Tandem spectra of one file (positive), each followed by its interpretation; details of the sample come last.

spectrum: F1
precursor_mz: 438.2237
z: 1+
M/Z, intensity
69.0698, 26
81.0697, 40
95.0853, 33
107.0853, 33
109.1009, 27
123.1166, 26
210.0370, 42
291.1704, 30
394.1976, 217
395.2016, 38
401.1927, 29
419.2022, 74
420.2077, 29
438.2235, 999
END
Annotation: Likely formula C24H33NO5 ([M+Na]+, ion C24H33NNaO5+). Estimated probability 0.92. Retention time: 5.0 min.
Peak formulas, by exact mass: 438.2235 precursor; 394.1976 C22H29NNaO4+ (C2H4O lost); 291.1704 C19H24NaO+; 210.0370 C7H9NNaO5+; 123.1166 C9H15+; 109.1009 C8H13+; 107.0853 C8H11+; 95.0853 C7H11+; 81.0697 C6H9+; 69.0698 C5H9+

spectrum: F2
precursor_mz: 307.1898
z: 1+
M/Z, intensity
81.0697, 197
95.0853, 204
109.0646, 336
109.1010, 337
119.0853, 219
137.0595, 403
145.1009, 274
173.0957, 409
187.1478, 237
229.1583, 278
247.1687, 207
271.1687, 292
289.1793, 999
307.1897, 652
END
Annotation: The ion is C18H27O4+. Estimated probability 0.99. Retention time: 5.0 min.
Peak formulas, by exact mass: 307.1897 precursor; 289.1793 C18H25O3+ (H2O lost); 271.1687 C18H23O2+ (2 H2O lost); 247.1687 C16H23O2+ (C2H4O2 lost); 229.1583 C16H21O+ (C2H6O3 lost); 187.1478 C14H19+; 173.0957 C12H13O+; 145.1009 C11H13+; 137.0595 C8H9O2+; 119.0853 C9H11+; 109.1010 C8H13+; 109.0646 C7H9O+; 95.0853 C7H11+; 81.0697 C6H9+

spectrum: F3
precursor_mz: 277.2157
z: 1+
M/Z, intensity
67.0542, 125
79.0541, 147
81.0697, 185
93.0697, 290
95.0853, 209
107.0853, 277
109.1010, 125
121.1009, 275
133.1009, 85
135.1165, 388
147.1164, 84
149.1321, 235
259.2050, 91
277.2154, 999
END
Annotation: The ion is C18H29O2+. Estimated probability 1.00. Retention time: 5.0 min.
Peak formulas, by exact mass: 277.2154 precursor; 259.2050 C18H27O+ (H2O lost); 149.1321 C11H17+; 147.1164 C11H15+; 135.1165 C10H15+; 133.1009 C10H13+; 109.1010 C8H13+; 107.0853 C8H11+; 95.0853 C7H11+; 93.0697 C7H9+; 81.0697 C6H9+; 79.0541 C6H7+; 67.0542 C5H7+

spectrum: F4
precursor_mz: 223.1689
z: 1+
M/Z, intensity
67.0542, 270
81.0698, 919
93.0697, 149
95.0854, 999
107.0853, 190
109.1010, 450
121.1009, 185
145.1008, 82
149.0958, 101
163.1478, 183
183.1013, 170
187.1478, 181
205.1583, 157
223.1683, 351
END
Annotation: The ion is C14H23O2+. Estimated probability 1.00. Retention time: 5.0 min.
Peak formulas, by exact mass: 223.1683 precursor; 205.1583 C14H21O+ (H2O lost); 187.1478 C14H19+ (2 H2O lost); 163.1478 C12H19+ (C2H4O2 lost); 149.0958 C10H13O+ (C4H10O lost); 145.1008 C11H13+ (C3H10O2 lost); 109.1010 C8H13+; 107.0853 C8H11+; 95.0854 C7H11+; 93.0697 C7H9+; 81.0698 C6H9+; 67.0542 C5H7+

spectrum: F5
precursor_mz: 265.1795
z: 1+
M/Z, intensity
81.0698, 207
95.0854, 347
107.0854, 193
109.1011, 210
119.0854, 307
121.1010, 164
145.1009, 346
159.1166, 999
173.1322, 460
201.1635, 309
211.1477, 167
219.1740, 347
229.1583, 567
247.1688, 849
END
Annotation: The ion is C16H25O3+. Estimated probability 0.99. Retention time: 5.0 min.
Peak formulas, by exact mass: 247.1688 C16H23O2+ (H2O lost); 229.1583 C16H21O+ (2 H2O lost); 219.1740 C15H23O+ (CH2O2 lost); 211.1477 C16H19+ (3 H2O lost); 201.1635 C15H21+ (CH2O2 + H2O lost); 173.1322 C13H17+ (C3H8O3 lost); 159.1166 C12H15+; 145.1009 C11H13+; 119.0854 C9H11+; 109.1011 C8H13+; 107.0854 C8H11+; 95.0854 C7H11+; 81.0698 C6H9+

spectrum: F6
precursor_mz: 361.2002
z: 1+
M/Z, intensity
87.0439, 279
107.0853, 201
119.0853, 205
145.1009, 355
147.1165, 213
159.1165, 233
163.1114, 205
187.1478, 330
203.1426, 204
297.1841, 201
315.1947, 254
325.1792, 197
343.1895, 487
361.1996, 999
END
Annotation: The ion is C21H29O5+. Estimated probability 1.00. Retention time: 5.1 min.
Peak formulas, by exact mass: 361.1996 precursor; 343.1895 C21H27O4+ (H2O lost); 325.1792 C21H25O3+ (2 H2O lost); 315.1947 C20H27O3+ (CH2O2 lost); 297.1841 C20H25O2+ (CH2O2 + H2O lost); 203.1426 C14H19O+; 187.1478 C14H19+; 163.1114 C11H15O+; 159.1165 C12H15+; 147.1165 C11H15+; 145.1009 C11H13+; 119.0853 C9H11+; 107.0853 C8H11+; 87.0439 C4H7O2+

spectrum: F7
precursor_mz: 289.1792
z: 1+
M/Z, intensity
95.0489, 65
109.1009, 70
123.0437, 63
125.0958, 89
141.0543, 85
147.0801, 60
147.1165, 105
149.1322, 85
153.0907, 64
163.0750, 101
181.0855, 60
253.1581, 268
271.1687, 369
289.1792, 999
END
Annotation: The ion is C18H25O3+. Estimated probability 1.00. Co-elutes with F2, which gives this ion as a fragment: possibly formed in the source. Retention time: 5.0 min.
Peak formulas, by exact mass: 289.1792 precursor; 271.1687 C18H23O2+ (H2O lost); 253.1581 C18H21O+ (2 H2O lost); 181.0855 C10H13O3+; 163.0750 C10H11O2+; 153.0907 C9H13O2+; 149.1322 C11H17+; 147.1165 C11H15+; 147.0801 C10H11O+; 141.0543 C7H9O3+; 125.0958 C8H13O+; 123.0437 C7H7O2+; 109.1009 C8H13+; 95.0489 C6H7O+

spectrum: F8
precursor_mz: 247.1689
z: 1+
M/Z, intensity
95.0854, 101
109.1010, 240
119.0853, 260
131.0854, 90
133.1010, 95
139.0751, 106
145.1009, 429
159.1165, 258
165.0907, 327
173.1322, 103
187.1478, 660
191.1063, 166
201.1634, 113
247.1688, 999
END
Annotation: The ion is C16H23O2+. Estimated probability 1.00. Co-elutes with F5, which gives this ion as a fragment: possibly formed in the source. Retention time: 4.9 min.
Peak formulas, by exact mass: 247.1688 precursor; 201.1634 C15H21+ (CH2O2 lost); 191.1063 C12H15O2+ (C4H8 lost); 187.1478 C14H19+ (C2H4O2 lost); 173.1322 C13H17+ (C3H6O2 lost); 165.0907 C10H13O2+ (C6H10 lost); 159.1165 C12H15+ (C4H8O2 lost); 145.1009 C11H13+; 139.0751 C8H11O2+; 133.1010 C10H13+; 131.0854 C10H11+; 119.0853 C9H11+; 109.1010 C8H13+; 95.0854 C7H11+

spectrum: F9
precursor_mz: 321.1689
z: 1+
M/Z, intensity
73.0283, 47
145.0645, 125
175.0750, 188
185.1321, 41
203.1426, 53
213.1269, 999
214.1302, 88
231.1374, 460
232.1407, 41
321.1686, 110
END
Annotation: Likely formula C18H24O5 ([M+H]+, ion C18H25O5+). Estimated probability 0.93. Retention time: 5.1 min.
Peak formulas, by exact mass: 321.1686 precursor; 231.1374 C15H19O2+ (C3H6O3 lost); 213.1269 C15H17O+; 203.1426 C14H19O+; 185.1321 C14H17+; 175.0750 C11H11O2+; 145.0645 C10H9O+; 73.0283 C3H5O2+

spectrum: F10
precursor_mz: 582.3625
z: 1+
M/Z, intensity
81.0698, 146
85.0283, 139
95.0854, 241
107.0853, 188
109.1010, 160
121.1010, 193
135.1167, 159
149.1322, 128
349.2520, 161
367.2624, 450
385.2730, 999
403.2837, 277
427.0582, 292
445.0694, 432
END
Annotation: Likely formula C31H48O9 ([M+NH4]+, ion C31H52NO9+). Estimated probability 0.91. Retention time: 4.9 min.
Peak formulas, by exact mass: 403.2837 C25H39O4+; 385.2730 C25H37O3+; 149.1322 C11H17+; 135.1167 C10H15+; 109.1010 C8H13+; 107.0853 C8H11+; 95.0854 C7H11+; 85.0283 C4H5O2+; 81.0698 C6H9+

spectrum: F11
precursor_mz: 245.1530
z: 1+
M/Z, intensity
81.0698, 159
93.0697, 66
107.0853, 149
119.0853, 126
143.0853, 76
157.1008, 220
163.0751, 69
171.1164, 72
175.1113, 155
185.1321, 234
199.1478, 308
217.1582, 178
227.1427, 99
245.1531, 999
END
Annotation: The ion is C16H21O2+. Estimated probability 1.00. Retention time: 5.1 min.
Peak formulas, by exact mass: 245.1531 precursor; 227.1427 C16H19O+ (H2O lost); 217.1582 C15H21O+ (CO lost); 199.1478 C15H19+ (CH2O2 lost); 185.1321 C14H17+ (C2H4O2 lost); 175.1113 C12H15O+ (C4H6O lost); 171.1164 C13H15+ (C3H6O2 lost); 163.0751 C10H11O2+ (C6H10 lost); 157.1008 C12H13+ (C4H8O2 lost); 143.0853 C11H11+; 119.0853 C9H11+; 107.0853 C8H11+; 93.0697 C7H9+; 81.0698 C6H9+

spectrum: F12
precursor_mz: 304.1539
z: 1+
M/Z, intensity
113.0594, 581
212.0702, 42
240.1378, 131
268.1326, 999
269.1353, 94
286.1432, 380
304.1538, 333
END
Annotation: The ion is C17H22NO4+. Estimated probability 1.00. Retention time: 5.0 min.
Peak formulas, by exact mass: 304.1538 precursor; 286.1432 C17H20NO3+ (H2O lost); 268.1326 C17H18NO2+ (2 H2O lost); 240.1378 C16H18NO+ (CH2O2 + H2O lost); 113.0594 C6H9O2+

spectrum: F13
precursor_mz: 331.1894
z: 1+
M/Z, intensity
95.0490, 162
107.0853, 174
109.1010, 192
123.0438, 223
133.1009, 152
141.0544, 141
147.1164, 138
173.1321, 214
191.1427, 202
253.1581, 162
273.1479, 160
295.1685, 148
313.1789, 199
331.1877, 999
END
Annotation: Not annotated. Retention time: 5.0 min.

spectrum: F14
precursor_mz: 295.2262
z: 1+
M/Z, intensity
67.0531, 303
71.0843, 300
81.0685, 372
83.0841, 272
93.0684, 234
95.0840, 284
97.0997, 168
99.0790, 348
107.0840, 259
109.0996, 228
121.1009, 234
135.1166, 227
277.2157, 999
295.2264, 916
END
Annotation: The ion is C18H31O3+. Estimated probability 1.00. Retention time: 5.1 min.
Peak formulas, by exact mass: 295.2264 precursor; 277.2157 C18H29O2+ (H2O lost); 135.1166 C10H15+; 67.0531 C5H7+

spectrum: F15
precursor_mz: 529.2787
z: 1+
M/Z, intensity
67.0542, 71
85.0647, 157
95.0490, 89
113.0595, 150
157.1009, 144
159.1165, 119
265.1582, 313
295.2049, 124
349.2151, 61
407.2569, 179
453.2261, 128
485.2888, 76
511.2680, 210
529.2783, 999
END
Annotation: The ion is C30H41O8+. Estimated probability 0.97. Retention time: 5.0 min.
Peak formulas, by exact mass: 529.2783 precursor; 511.2680 C30H39O7+ (H2O lost); 485.2888 C29H41O6+ (CO2 lost); 453.2261 C27H33O6+ (C3H8O2 lost); 407.2569 C27H35O3+; 349.2151 C24H29O2+; 295.2049 C21H27O+; 265.1582 C19H21O+; 159.1165 C12H15+; 157.1009 C12H13+; 113.0595 C6H9O2+; 95.0490 C6H7O+; 85.0647 C5H9O+; 67.0542 C5H7+

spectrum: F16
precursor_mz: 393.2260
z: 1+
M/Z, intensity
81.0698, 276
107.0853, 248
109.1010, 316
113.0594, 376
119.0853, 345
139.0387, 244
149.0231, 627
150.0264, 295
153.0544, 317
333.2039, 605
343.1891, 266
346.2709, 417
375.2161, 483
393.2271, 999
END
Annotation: Likely formula C22H32O6 ([M+H]+, ion C22H33O6+). Estimated probability 0.90. Retention time: 5.1 min.
Peak formulas, by exact mass: 393.2271 precursor; 375.2161 C22H31O5+ (H2O lost); 343.1891 C21H27O4+ (CH6O2 lost); 153.0544 C8H9O3+; 149.0231 C8H5O3+; 139.0387 C7H7O3+; 119.0853 C9H11+; 113.0594 C6H9O2+; 109.1010 C8H13+; 107.0853 C8H11+; 81.0698 C6H9+

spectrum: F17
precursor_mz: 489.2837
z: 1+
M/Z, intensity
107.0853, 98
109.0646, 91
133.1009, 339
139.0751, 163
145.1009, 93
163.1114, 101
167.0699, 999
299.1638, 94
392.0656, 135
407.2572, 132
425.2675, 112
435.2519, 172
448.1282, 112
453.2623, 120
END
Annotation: The ion is C28H41O7+. Estimated probability 1.00. Retention time: 5.0 min.
Peak formulas, by exact mass: 453.2623 C28H37O5+ (2 H2O lost); 435.2519 C28H35O4+ (3 H2O lost); 425.2675 C27H37O4+ (CH2O2 + H2O lost); 407.2572 C27H35O3+ (CH6O4 lost); 299.1638 C19H23O3+; 167.0699 C9H11O3+; 163.1114 C11H15O+; 145.1009 C11H13+; 139.0751 C8H11O2+; 133.1009 C10H13+; 109.0646 C7H9O+; 107.0853 C8H11+

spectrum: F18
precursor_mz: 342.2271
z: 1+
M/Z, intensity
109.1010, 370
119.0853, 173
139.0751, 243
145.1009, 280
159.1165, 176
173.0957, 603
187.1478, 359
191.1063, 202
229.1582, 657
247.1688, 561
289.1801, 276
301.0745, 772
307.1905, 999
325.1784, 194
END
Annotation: Likely formula C18H28O5 ([M+NH4]+, ion C18H32NO5+). Estimated probability 0.99. Retention time: 4.9 min.
Peak formulas, by exact mass: 307.1905 C18H27O4+ (H2O + NH3 lost); 289.1801 C18H25O3+ (2 H2O + NH3 lost); 247.1688 C16H23O2+ (C2H9NO3 lost); 229.1582 C16H21O+; 187.1478 C14H19+; 173.0957 C12H13O+; 159.1165 C12H15+; 145.1009 C11H13+; 139.0751 C8H11O2+; 119.0853 C9H11+; 109.1010 C8H13+

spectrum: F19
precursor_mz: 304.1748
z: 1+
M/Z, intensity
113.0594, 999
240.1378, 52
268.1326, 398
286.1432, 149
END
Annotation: Likely formula C14H22O6 ([M+NH4]+, ion C14H26NO6+). Likely class: Carboxylic acids and derivatives. Estimated probability 0.93. Retention time: 5.1 min.
Chance of each structure for C14H22O6 [M+NH4]+: 0.59 C=C(C)C(=O)OCCOCCOCCOC(=O)C(=C)C; 0.41 none of these
Peak formulas, by exact mass: 113.0594 C6H9O2+

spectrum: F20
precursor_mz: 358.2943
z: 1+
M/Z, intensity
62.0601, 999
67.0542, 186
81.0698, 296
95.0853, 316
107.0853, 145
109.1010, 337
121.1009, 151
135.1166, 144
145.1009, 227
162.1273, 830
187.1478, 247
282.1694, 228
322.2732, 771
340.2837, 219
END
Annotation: The ion is C20H40NO4+. Estimated probability 0.99. Retention time: 5.0 min.
Peak formulas, by exact mass: 340.2837 C20H38NO3+ (H2O lost); 322.2732 C20H36NO2+ (2 H2O lost); 187.1478 C14H19+; 162.1273 C11H16N+; 145.1009 C11H13+; 135.1166 C10H15+; 109.1010 C8H13+; 107.0853 C8H11+; 95.0853 C7H11+; 81.0698 C6H9+; 67.0542 C5H7+; 62.0601 C2H8NO+

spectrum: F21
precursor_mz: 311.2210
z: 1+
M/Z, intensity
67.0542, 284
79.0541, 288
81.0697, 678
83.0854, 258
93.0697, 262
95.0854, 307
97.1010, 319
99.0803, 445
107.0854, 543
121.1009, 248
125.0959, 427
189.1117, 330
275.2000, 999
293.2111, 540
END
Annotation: The ion is C18H31O4+. Likely class: Fatty Acyls. Estimated probability 1.00. Retention time: 5.1 min.
Peak formulas, by exact mass: 293.2111 C18H29O3+ (H2O lost); 275.2000 C18H27O2+ (2 H2O lost); 189.1117 C9H17O4+; 125.0959 C8H13O+; 107.0854 C8H11+; 99.0803 C6H11O+; 97.1010 C7H13+; 95.0854 C7H11+; 93.0697 C7H9+; 83.0854 C6H11+; 81.0697 C6H9+; 79.0541 C6H7+; 67.0542 C5H7+

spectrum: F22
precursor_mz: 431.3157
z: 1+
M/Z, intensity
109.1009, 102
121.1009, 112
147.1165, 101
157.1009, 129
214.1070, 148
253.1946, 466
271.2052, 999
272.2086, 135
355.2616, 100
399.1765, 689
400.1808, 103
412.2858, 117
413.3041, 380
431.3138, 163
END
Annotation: Likely formula C27H42O4 ([M+H]+, ion C27H43O4+). Likely class: Steroids and steroid derivatives. Estimated probability 0.96. Retention time: 5.1 min.
Peak formulas, by exact mass: 431.3138 precursor; 413.3041 C27H41O3+ (H2O lost); 355.2616 C24H35O2+ (C3H8O2 lost); 271.2052 C19H27O+; 253.1946 C19H25+; 157.1009 C12H13+; 147.1165 C11H15+; 109.1009 C8H13+

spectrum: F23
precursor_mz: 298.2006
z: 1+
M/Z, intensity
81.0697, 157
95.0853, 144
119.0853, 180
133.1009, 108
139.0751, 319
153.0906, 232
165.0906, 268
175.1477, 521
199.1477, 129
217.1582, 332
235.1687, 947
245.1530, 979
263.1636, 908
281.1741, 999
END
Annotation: Likely formula C16H24O4 ([M+NH4]+, ion C16H28NO4+). Estimated probability 0.99. Retention time: 5.1 min.
Peak formulas, by exact mass: 281.1741 C16H25O4+ (NH3 lost); 263.1636 C16H23O3+ (H2O + NH3 lost); 245.1530 C16H21O2+ (2 H2O + NH3 lost); 235.1687 C15H23O2+ (CH5NO2 lost); 217.1582 C15H21O+ (CH7NO3 lost); 199.1477 C15H19+ (CH9NO4 lost); 175.1477 C13H19+; 165.0906 C10H13O2+; 153.0906 C9H13O2+; 139.0751 C8H11O2+; 133.1009 C10H13+; 119.0853 C9H11+; 95.0853 C7H11+; 81.0697 C6H9+

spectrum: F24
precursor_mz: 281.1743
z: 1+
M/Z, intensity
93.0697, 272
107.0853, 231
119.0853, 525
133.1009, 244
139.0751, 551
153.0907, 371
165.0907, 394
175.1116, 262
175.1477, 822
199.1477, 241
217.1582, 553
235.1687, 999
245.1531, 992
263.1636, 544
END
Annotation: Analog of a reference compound (C=CC1(C)CC(O)C2(CCC3C(C)(C(=O)O)CCCC3(C)C2=O)C1); mass difference -54.0470, -C4H6. Formula C16H24O4, [M+H]+. Treat the relationship as a lead only. May be an in-source fragment of F23. Retention time: 5.1 min.
Peak formulas, by exact mass: 263.1636 C16H23O3+ (H2O lost); 245.1531 C16H21O2+ (2 H2O lost); 235.1687 C15H23O2+ (CH2O2 lost); 217.1582 C15H21O+ (CH2O2 + H2O lost); 199.1477 C15H19+ (CH6O4 lost); 175.1477 C13H19+; 165.0907 C10H13O2+; 153.0907 C9H13O2+; 139.0751 C8H11O2+; 133.1009 C10H13+; 119.0853 C9H11+; 107.0853 C8H11+; 93.0697 C7H9+

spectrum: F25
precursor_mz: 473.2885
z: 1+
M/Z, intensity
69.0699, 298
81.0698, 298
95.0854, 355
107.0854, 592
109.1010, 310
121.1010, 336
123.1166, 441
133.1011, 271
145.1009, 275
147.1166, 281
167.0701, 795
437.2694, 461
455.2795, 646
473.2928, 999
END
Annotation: Not annotated. Retention time: 4.9 min.

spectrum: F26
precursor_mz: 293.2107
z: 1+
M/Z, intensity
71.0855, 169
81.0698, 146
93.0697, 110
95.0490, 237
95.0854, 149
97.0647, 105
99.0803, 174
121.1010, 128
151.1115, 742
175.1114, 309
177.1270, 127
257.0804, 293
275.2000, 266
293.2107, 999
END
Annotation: The ion is C18H29O3+. Estimated probability 1.00. Retention time: 4.9 min.
Peak formulas, by exact mass: 293.2107 precursor; 275.2000 C18H27O2+ (H2O lost); 177.1270 C12H17O+; 175.1114 C12H15O+; 151.1115 C10H15O+; 99.0803 C6H11O+; 97.0647 C6H9O+; 95.0854 C7H11+; 95.0490 C6H7O+; 93.0697 C7H9+; 81.0698 C6H9+; 71.0855 C5H11+

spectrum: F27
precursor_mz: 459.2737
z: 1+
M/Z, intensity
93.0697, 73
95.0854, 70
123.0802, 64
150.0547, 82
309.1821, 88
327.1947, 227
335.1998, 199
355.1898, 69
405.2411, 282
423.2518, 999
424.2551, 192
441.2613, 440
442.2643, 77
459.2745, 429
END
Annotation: The ion is C27H39O6+. Estimated probability 1.00. Retention time: 5.0 min.
Peak formulas, by exact mass: 459.2745 precursor; 441.2613 C27H37O5+ (H2O lost); 423.2518 C27H35O4+ (2 H2O lost); 405.2411 C27H33O3+ (3 H2O lost); 355.1898 C22H27O4+; 327.1947 C21H27O3+; 123.0802 C8H11O+; 95.0854 C7H11+; 93.0697 C7H9+

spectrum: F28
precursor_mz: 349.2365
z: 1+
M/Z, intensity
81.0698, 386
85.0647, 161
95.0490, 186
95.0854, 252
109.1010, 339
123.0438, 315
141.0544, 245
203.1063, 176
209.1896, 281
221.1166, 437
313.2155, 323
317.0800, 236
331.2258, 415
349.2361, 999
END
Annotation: The ion is C21H33O4+. Likely class: Prenol lipids. Estimated probability 1.00. Retention time: 5.0 min.
Peak formulas, by exact mass: 349.2361 precursor; 331.2258 C21H31O3+ (H2O lost); 313.2155 C21H29O2+ (2 H2O lost); 221.1166 C13H17O3+; 209.1896 C14H25O+; 203.1063 C13H15O2+; 141.0544 C7H9O3+; 123.0438 C7H7O2+; 109.1010 C8H13+; 95.0854 C7H11+; 95.0490 C6H7O+; 85.0647 C5H9O+; 81.0698 C6H9+

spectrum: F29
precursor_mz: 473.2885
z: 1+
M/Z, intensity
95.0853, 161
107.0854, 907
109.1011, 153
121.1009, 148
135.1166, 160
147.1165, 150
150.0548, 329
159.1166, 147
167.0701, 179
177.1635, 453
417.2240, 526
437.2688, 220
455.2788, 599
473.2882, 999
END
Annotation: The ion is C28H41O6+. Estimated probability 1.00. Retention time: 5.1 min.
Chance of each structure for C28H40O6 [M+H]+: 0.13 Cochlioquinone b, CCC(C)C(=O)C(C)C1=CC(=O)C2=C(OC3(C)CCC4OC(C(C)(C)O)CCC4(C)C3C2)C1=O; 0.05 CC1=CC(C)CCC2OC(C3=C(O)C(=O)C=C4OC(O)(C=C43)C(C)CC(C)C1)C(C)C(O)C2C; 0.82 none of these
Peak formulas, by exact mass: 473.2882 precursor; 455.2788 C28H39O5+ (H2O lost); 437.2688 C28H37O4+ (2 H2O lost); 177.1635 C13H21+; 167.0701 C9H11O3+; 159.1166 C12H15+; 147.1165 C11H15+; 135.1166 C10H15+; 109.1011 C8H13+; 107.0854 C8H11+; 95.0853 C7H11+

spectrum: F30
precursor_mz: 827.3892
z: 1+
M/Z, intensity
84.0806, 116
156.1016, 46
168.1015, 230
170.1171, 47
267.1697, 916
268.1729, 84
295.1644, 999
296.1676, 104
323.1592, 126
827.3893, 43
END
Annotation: No annotation. Retention time: 5.1 min.

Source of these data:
Species: Alternaria
Instrument: Q Exactive
Method: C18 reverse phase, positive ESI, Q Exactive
Time: 3 weeks
Extract: ethyl acetate
Material: fungal culture extract
Dataset: Chemical and Genetic Fungal Diversity
MassIVE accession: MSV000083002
